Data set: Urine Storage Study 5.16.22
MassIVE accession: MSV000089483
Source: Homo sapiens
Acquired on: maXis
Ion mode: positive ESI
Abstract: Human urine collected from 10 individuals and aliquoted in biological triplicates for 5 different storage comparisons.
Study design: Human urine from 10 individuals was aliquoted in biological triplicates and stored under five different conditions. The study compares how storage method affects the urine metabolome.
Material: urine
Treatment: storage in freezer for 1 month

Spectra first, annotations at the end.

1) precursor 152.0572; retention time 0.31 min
high [above 20% of base peak]: m/z 152.057 [C5H6N5O+ (precursor)],135.031 [C5H3N4O+ loss of NH3],110.035 [C4H4N3O+ loss of CH2N2]
mid [5-20%]: m/z 136.033,107.036
low [below 5%]: m/z 134.047 [C5H4N5+ loss of H2O],128.045,80.025
2) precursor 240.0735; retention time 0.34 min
high [above 20% of base peak]: m/z 153.041,152.057 [C5H6N5O+ loss of C3H4O3],135.031 [C5H3N4O+]
mid [5-20%]: m/z 110.035 [C4H4N3O+]
low [below 5%]: m/z 140.045,136.033,122.035 [C5H4N3O+]
3) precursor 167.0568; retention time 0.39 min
high [above 20% of base peak]: m/z 167.058 [C6H7N4O2+ (precursor)],124.051 [C5H6N3O+ loss of HNCO]
mid [5-20%]: m/z 150.030 [C6H4N3O2+ loss of NH3],149.047 [C6H5N4O+ loss of H2O],125.054,96.056 [C4H6N3+ loss of C2HNO2]
4) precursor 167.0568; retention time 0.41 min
high [above 20% of base peak]: m/z 167.056 [C6H7N4O2+ (precursor)],124.051 [C5H6N3O+ loss of HNCO]
mid [5-20%]: m/z 150.031 [C6H4N3O2+ loss of NH3],149.045 [C6H5N4O+ loss of H2O],96.057 [C4H6N3+ loss of C2HNO2],94.042
low [below 5%]: m/z 148.040,142.064,135.031,125.054,123.064,120.045,97.040 [C4H5N2O+ loss of C2H2N2O]
5) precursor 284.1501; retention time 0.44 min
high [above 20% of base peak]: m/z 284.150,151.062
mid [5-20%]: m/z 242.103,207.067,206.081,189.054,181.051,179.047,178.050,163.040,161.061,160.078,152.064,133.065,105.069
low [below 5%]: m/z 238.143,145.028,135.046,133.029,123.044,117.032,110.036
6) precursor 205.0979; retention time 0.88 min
high [above 20% of base peak]: m/z 146.060 [C9H8NO+ loss of C2H5NO],144.081 [C10H10N+ loss of CH3NO2],143.073 [C10H9N+•],142.065 [C10H8N+ loss of CH5NO2],132.081 [C9H10N+ (*Cc1c[nH]c2ccccc12)],118.066 [C8H8N+ (*c1c[nH]c2ccccc12)],115.055 [C9H7+ loss of C2H6N2O2]
mid [5-20%]: m/z 188.071 [C11H10NO2+ loss of NH3],170.060 [C11H8NO+ loss of H2O + NH3],159.092 [C10H11N2+ tryptophan immonium],147.063,130.065 [C9H8N+ indolylmethyl (quinolinium)],119.068,117.059 [C8H7N+•],91.055 [C7H7+]
low [below 5%]: m/z 155.060,145.083,116.058
7) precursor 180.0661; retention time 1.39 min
high [above 20% of base peak]: m/z 105.035 [C7H5O+ loss of C2H5NO2],77.039 [C6H5+]
mid [5-20%]: m/z 106.039,95.049 [C6H7O+ loss of C3H3NO2]
8) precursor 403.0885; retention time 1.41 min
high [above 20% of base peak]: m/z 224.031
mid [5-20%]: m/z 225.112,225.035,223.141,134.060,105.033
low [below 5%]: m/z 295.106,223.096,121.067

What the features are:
1 (152.0572): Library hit: guanine; C5H5N5O; [M+H]+; Nc1nc(=O)c2[nH]cnc2[nH]1. Ambiguous: Isoguanine (Nc1nc(=O)[nH]c2nc[nH]c12) fits too. Possibly an in-source product of 2.
2 (240.0735): C8H9N5O4, [M+H]+: 9-Carboxymethoxymethylguanine or an isomer (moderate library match). Nc1nc(=O)c2ncn(COCC(=O)O)c2[nH]1
3 (167.0568): Ion C6H7N4O2+, likely [M+H]+ of C6H6N4O2; structure open. (p = 1.00).
Structure candidates for C6H6N4O2 [M+H]+, most likely first: 0.12 7-methylxanthine, Cn1cnc2nc(O)nc(O)c21 | 0.05 Cn1c(O)nc(O)c2ncnc1-2 (in silico) | 0.83 something else
4 (167.0568): Ion C6H7N4O2+, likely [M+H]+ of C6H6N4O2; structure open. (p = 0.99).
Structure candidates for C6H6N4O2 [M+H]+, most likely first: 0.12 7-methylxanthine, Cn1cnc2nc(O)nc(O)c21 | 0.05 Cn1c(O)nc(O)c2ncnc1-2 (in silico) | 0.83 something else
5 (284.1501): Not annotated.
6 (205.0979): [M+H]+ of Tryptophan (C11H12N2O2); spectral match. NC(Cc1c[nH]c2ccccc12)C(=O)O
7 (180.0661): Ion formula C9H10NO3+; adduct and structure open. Likely class: Benzene and substituted derivatives.
8 (403.0885): No annotation.
